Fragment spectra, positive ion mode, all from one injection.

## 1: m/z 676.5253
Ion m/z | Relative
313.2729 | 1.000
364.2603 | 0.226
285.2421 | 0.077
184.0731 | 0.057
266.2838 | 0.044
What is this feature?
Likely formula C37H74NO7P ([M+H]+, ion C37H75NO7P+). Likely class: Glycerophospholipids. (p = 0.99). Retention time: 11.6 min. Energy setting: 25.
Peaks:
364.2603: C18H39NO4P+
313.2729: C19H37O3+
285.2421: C17H33O3+
266.2838: C18H36N+
184.0731: C5H15NO4P+

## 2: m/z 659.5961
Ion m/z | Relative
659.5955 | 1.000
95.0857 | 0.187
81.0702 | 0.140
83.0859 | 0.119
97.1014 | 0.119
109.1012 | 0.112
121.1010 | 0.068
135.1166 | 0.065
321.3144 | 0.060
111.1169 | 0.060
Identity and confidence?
Tentative composition C43H79O4+. Retention time: 11.7 min. Energy setting: 25.
Peaks:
659.5955: C43H79O4+ precursor
321.3144: C22H41O+
135.1166: C10H15+
121.1010: C9H13+
111.1169: C8H15+
109.1012: C8H13+
97.1014: C7H13+
95.0857: C7H11+
83.0859: C6H11+
81.0702: C6H9+

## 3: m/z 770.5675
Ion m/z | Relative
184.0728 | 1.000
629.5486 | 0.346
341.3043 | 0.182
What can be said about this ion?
The ion is C43H81NO8P+. Likely class: Glycerophospholipids. (p = 1.00). Retention time: 11.7 min. Energy setting: 25.
Peaks:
341.3043: C21H41O3+
184.0728: C5H15NO4P+

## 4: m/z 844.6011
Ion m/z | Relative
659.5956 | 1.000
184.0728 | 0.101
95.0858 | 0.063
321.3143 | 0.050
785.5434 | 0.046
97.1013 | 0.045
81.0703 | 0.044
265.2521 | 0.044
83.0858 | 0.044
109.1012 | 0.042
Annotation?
Likely formula C46H86NO10P ([M+H]+, ion C46H87NO10P+). (p = 0.95). Retention time: 11.7 min. Energy setting: 25.
Peaks:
659.5956: C43H79O4+
265.2521: C18H33O+
184.0728: C5H15NO4P+
109.1012: C8H13+
97.1013: C7H13+
95.0858: C7H11+
83.0858: C6H11+
81.0703: C6H9+

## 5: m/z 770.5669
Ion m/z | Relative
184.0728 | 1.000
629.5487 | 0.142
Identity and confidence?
The ion is C43H81NO8P+. Likely class: Glycerophospholipids. (p = 1.00). Retention time: 11.6 min. Energy setting: 25.
Peaks:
184.0728: C5H15NO4P+

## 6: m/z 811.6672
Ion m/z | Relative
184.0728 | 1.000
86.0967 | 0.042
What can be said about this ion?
Lipid SM 42:3;O2 (C47H91N2O6P, [M+H]+); chains and positions are not fixed. (p = 0.99). Retention time: 11.7 min. Energy setting: 25.
Peaks:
184.0728: C5H15NO4P+
86.0967: C5H12N+

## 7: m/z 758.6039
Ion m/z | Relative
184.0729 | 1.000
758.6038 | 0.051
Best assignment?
Likely formula C43H84NO7P ([M+H]+, ion C43H85NO7P+). (p = 0.98). Retention time: 11.7 min. Energy setting: 25.
Peaks:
758.6038: C43H85NO7P+ precursor
184.0729: C5H15NO4P+

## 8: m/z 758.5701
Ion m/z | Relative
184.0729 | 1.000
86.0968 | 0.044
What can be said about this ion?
Lipid PC 34:2 (C42H80NO8P, [M+H]+); chains and positions are not fixed. (p = 0.99). Retention time: 11.7 min. Energy setting: 25.
Peaks:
184.0729: C5H15NO4P+
86.0968: C5H12N+

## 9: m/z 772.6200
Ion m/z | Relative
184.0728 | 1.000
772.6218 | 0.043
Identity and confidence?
Lipid PC O-36:2 (C44H86NO7P, [M+H]+); chains and positions are not fixed. (p = 0.97). Retention time: 11.6 min. Energy setting: 25.
Peaks:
772.6218: C44H87NO7P+ precursor
184.0728: C5H15NO4P+

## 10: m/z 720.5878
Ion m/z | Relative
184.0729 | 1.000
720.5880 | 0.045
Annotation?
Lipid PC O-32:0 (C40H82NO7P, [M+H]+); chains and positions are not fixed. (p = 0.92). Retention time: 11.6 min. Energy setting: 25.
Peaks:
720.5880: C40H83NO7P+ precursor
184.0729: C5H15NO4P+

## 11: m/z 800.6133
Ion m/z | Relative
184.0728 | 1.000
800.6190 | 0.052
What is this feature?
Likely formula C45H86NO8P ([M+H]+, ion C45H87NO8P+). Likely class: Glycerophospholipids. (p = 0.98). Retention time: 11.6 min. Energy setting: 25.
Peaks:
800.6190: C45H87NO8P+ precursor
184.0728: C5H15NO4P+

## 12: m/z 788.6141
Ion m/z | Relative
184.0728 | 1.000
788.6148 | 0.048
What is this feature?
Likely formula C44H86NO8P ([M+H]+, ion C44H87NO8P+). Likely class: Glycerophospholipids. (p = 0.99). Retention time: 11.6 min. Energy setting: 25.
Peaks:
788.6148: C44H87NO8P+ precursor
184.0728: C5H15NO4P+

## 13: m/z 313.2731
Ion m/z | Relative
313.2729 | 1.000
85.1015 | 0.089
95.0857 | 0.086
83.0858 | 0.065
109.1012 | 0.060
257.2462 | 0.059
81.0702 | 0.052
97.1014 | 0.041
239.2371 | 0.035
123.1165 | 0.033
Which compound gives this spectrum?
The ion is C19H37O3+. Possibly formed in the source. (p = 1.00). Retention time: 11.6 min. Energy setting: 25.
Peaks:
313.2729: C19H37O3+ precursor
239.2371: C16H31O+ (loss of C3H6O2)
123.1165: C9H15+
109.1012: C8H13+
97.1014: C7H13+
95.0857: C7H11+
85.1015: C6H13+
83.0858: C6H11+
81.0702: C6H9+

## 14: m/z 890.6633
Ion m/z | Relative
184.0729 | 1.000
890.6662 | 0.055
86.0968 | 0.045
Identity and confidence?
Lipid PC 44:6 (C52H92NO8P, [M+H]+); chains and positions are not fixed. (p = 1.00). Retention time: 11.7 min. Energy setting: 25.
Peaks:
890.6662: C52H93NO8P+ precursor
184.0729: C5H15NO4P+
86.0968: C5H12N+

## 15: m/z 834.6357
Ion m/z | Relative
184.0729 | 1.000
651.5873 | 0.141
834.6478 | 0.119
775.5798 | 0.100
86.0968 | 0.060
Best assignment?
Likely formula C49H88NO7P ([M+H]+, ion C49H89NO7P+). (p = 0.93). Retention time: 11.7 min. Energy setting: 25.
Peaks:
651.5873: C48H75+
184.0729: C5H15NO4P+
86.0968: C5H12N+

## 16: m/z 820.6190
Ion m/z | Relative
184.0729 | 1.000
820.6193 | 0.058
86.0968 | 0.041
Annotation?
Likely formula C48H86NO7P ([M+H]+, ion C48H87NO7P+). (p = 0.91). Retention time: 11.6 min. Energy setting: 25.
Peaks:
820.6193: C48H87NO7P+ precursor
184.0729: C5H15NO4P+
86.0968: C5H12N+

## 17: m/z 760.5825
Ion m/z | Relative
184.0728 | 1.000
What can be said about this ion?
Likely formula C42H82NO8P ([M+H]+, ion C42H83NO8P+). Likely class: Glycerophospholipids. (p = 0.94). Retention time: 11.6 min. Energy setting: 25.
Peaks:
184.0728: C5H15NO4P+

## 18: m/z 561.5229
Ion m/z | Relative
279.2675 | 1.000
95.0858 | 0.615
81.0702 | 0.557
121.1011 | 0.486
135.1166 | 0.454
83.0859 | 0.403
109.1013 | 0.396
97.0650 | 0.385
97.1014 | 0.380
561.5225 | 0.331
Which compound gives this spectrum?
Tentative composition C37H69O3+. (p = 0.70). Retention time: 11.6 min. Energy setting: 25.
Peaks:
561.5225: C37H69O3+ precursor
279.2675: C19H35O+
135.1166: C10H15+
121.1011: C9H13+
109.1013: C8H13+
97.1014: C7H13+
97.0650: C6H9O+
95.0858: C7H11+
83.0859: C6H11+
81.0702: C6H9+

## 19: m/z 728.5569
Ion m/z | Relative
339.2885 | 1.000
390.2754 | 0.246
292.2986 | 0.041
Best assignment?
The ion is C41H79NO7P+. Likely class: Glycerophospholipids. (p = 1.00). Retention time: 11.6 min. Energy setting: 25.
Peaks:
339.2885: C21H39O3+

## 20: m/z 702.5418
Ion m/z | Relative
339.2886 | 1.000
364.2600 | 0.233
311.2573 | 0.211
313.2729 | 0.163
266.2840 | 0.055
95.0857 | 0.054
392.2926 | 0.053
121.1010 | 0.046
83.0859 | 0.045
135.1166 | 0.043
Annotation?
The ion is C39H77NO7P+. Likely class: Glycerophospholipids. (p = 0.99). Retention time: 11.6 min. Energy setting: 25.
Peaks:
392.2926: C20H43NO4P+
364.2600: C22H36O4+•
339.2886: C21H39O3+
313.2729: C19H37O3+
311.2573: C19H35O3+
266.2840: C18H36N+
135.1166: C10H15+
121.1010: C9H13+
95.0857: C7H11+
83.0859: C6H11+

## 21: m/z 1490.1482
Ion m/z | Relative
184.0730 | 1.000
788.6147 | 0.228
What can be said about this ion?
Unknown. Retention time: 11.7 min. Energy setting: 25.

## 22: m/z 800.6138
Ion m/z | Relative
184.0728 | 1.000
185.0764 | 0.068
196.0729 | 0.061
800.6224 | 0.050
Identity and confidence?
The ion is C45H87NO8P+. Likely class: Glycerophospholipids. (p = 1.00). Retention time: 11.7 min. Energy setting: 25.
Peaks:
800.6224: C45H87NO8P+ precursor
196.0729: C6H15NO4P+
184.0728: C5H15NO4P+

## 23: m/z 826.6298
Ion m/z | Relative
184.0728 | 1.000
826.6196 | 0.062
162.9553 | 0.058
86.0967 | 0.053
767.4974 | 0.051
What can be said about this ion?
The ion is C47H89NO8P+. Likely class: Glycerophospholipids. (p = 0.91). Retention time: 11.6 min. Energy setting: 25.
Peaks:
184.0728: C5H15NO4P+
86.0967: C5H12N+

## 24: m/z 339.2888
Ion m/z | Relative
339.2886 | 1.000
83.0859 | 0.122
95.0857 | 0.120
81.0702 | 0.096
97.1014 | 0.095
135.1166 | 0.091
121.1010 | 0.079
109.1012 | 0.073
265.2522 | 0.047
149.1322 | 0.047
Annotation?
The ion is C21H39O3+. Likely class: Glycerolipids. Possibly formed in the source. (p = 1.00). Retention time: 11.6 min. Energy setting: 25.
Peaks:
339.2886: C21H39O3+ precursor
265.2522: C18H33O+ (loss of C3H6O2)
149.1322: C11H17+
135.1166: C10H15+
121.1010: C9H13+
109.1012: C8H13+
97.1014: C7H13+
95.0857: C7H11+
83.0859: C6H11+
81.0702: C6H9+

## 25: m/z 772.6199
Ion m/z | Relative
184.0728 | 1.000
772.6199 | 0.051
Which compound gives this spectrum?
Lipid PC O-36:2 (C44H86NO7P, [M+H]+); chains and positions are not fixed. (p = 0.99). Retention time: 11.7 min. Energy setting: 25.
Peaks:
772.6199: C44H87NO7P+ precursor
184.0728: C5H15NO4P+

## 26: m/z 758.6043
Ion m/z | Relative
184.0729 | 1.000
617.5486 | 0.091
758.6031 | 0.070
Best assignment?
Likely formula C43H84NO7P ([M+H]+, ion C43H85NO7P+). (p = 0.98). Retention time: 11.6 min. Energy setting: 25.
Peaks:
758.6031: C43H85NO7P+ precursor
184.0729: C5H15NO4P+

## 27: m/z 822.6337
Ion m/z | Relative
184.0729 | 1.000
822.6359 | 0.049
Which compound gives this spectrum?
Lipid PC O-40:5 (C48H88NO7P, [M+H]+); chains and positions are not fixed. (p = 0.99). Retention time: 11.7 min. Energy setting: 25.
Peaks:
822.6359: C48H89NO7P+ precursor
184.0729: C5H15NO4P+

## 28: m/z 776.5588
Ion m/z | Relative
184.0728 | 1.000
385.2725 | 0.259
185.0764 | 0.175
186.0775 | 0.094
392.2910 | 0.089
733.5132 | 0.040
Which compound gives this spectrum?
The ion is C45H79NO7P+. Likely class: Glycerophospholipids. (p = 0.99). Retention time: 11.7 min. Energy setting: 25.
Peaks:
385.2725: C18H42O6P+
184.0728: C5H15NO4P+

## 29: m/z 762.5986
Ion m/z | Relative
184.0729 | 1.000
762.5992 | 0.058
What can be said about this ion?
Likely formula C42H84NO8P ([M+H]+, ion C42H85NO8P+). Likely class: Glycerophospholipids. (p = 1.00). Retention time: 11.7 min. Energy setting: 25.
Peaks:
762.5992: C42H85NO8P+ precursor
184.0729: C5H15NO4P+

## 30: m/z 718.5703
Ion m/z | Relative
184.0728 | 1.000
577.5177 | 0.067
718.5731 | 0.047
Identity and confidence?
Likely formula C40H80NO7P ([M+H]+, ion C40H81NO7P+). Likely class: Glycerophospholipids. (p = 0.96). Retention time: 11.6 min. Energy setting: 25.
Peaks:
718.5731: C40H81NO7P+ precursor
577.5177: C37H69O4+
184.0728: C5H15NO4P+

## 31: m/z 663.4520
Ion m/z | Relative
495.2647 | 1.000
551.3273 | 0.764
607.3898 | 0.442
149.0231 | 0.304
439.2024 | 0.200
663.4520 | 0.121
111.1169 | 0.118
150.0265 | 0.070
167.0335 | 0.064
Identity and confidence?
[M+H]+ of Tris(2,4-di-tert-butylphenyl)phosphate (C42H63O4P); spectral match. c1(C(C)(C)C)cc(C(C)(C)C)ccc1OP(=O)(Oc1ccc(C(C)(C)C)cc1C(C)(C)C)Oc1ccc(C(C)(C)C)cc1C(C)(C)C. Retention time: 11.6 min. Energy setting: 25.
Peaks:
663.4520: C42H64O4P+ precursor
607.3898: C38H56O4P+ (loss of C4H8)
551.3273: C34H48O4P+
495.2647: C30H40O4P+
439.2024: C26H32O4P+

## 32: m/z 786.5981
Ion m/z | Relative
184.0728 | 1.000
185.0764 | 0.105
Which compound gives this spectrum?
The ion is C44H85NO8P+. Likely class: Glycerophospholipids. (p = 1.00). Retention time: 11.6 min. Energy setting: 25.
Peaks:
184.0728: C5H15NO4P+

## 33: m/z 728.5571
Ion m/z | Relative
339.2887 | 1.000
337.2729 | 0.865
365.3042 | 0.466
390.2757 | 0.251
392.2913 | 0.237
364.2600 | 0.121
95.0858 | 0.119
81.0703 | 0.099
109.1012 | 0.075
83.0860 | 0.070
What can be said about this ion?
The ion is C41H79NO7P+. (p = 1.00). Retention time: 11.7 min. Energy setting: 25.
Peaks:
392.2913: C24H40O4+•
390.2757: C24H38O4+•
365.3042: C23H41O3+
364.2600: C22H36O4+•
339.2887: C21H39O3+
337.2729: C21H37O3+
109.1012: C8H13+
95.0858: C7H11+
83.0860: C6H11+
81.0703: C6H9+

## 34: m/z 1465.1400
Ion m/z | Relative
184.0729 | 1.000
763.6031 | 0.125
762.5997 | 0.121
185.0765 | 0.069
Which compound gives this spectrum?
No annotation. Retention time: 11.6 min. Energy setting: 25.

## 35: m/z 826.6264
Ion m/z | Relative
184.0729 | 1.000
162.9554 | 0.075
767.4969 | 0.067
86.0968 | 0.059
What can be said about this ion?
Likely formula C47H88NO8P ([M+H]+, ion C47H89NO8P+). (p = 0.91). Retention time: 11.7 min. Energy setting: 25.
Peaks:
184.0729: C5H15NO4P+
86.0968: C5H12N+

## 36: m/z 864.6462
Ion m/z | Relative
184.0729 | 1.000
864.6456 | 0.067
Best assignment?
Likely formula C50H90NO8P ([M+H]+, ion C50H91NO8P+). Likely class: Glycerophospholipids. (p = 1.00). Retention time: 11.6 min. Energy setting: 25.
Peaks:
864.6456: C50H91NO8P+ precursor
184.0729: C5H15NO4P+

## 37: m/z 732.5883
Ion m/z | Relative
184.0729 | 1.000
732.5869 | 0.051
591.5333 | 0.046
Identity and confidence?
Lipid PC O-33:1 (C41H82NO7P, [M+H]+); chains and positions are not fixed. (p = 0.99). Retention time: 11.6 min. Energy setting: 25.
Peaks:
732.5869: C41H83NO7P+ precursor
591.5333: C38H71O4+
184.0729: C5H15NO4P+

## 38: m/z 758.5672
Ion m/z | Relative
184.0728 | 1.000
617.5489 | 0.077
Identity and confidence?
The ion is C42H81NO8P+. Likely class: Glycerophospholipids. (p = 1.00). Retention time: 11.6 min. Energy setting: 25.
Peaks:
617.5489: C40H73O4+
184.0728: C5H15NO4P+

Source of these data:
Sample origin: Homo sapiens
Mass spectrometer: ABI Sciex 6600 TripleTOF
Material: Cultured cells
Genotype: wild type
Strain: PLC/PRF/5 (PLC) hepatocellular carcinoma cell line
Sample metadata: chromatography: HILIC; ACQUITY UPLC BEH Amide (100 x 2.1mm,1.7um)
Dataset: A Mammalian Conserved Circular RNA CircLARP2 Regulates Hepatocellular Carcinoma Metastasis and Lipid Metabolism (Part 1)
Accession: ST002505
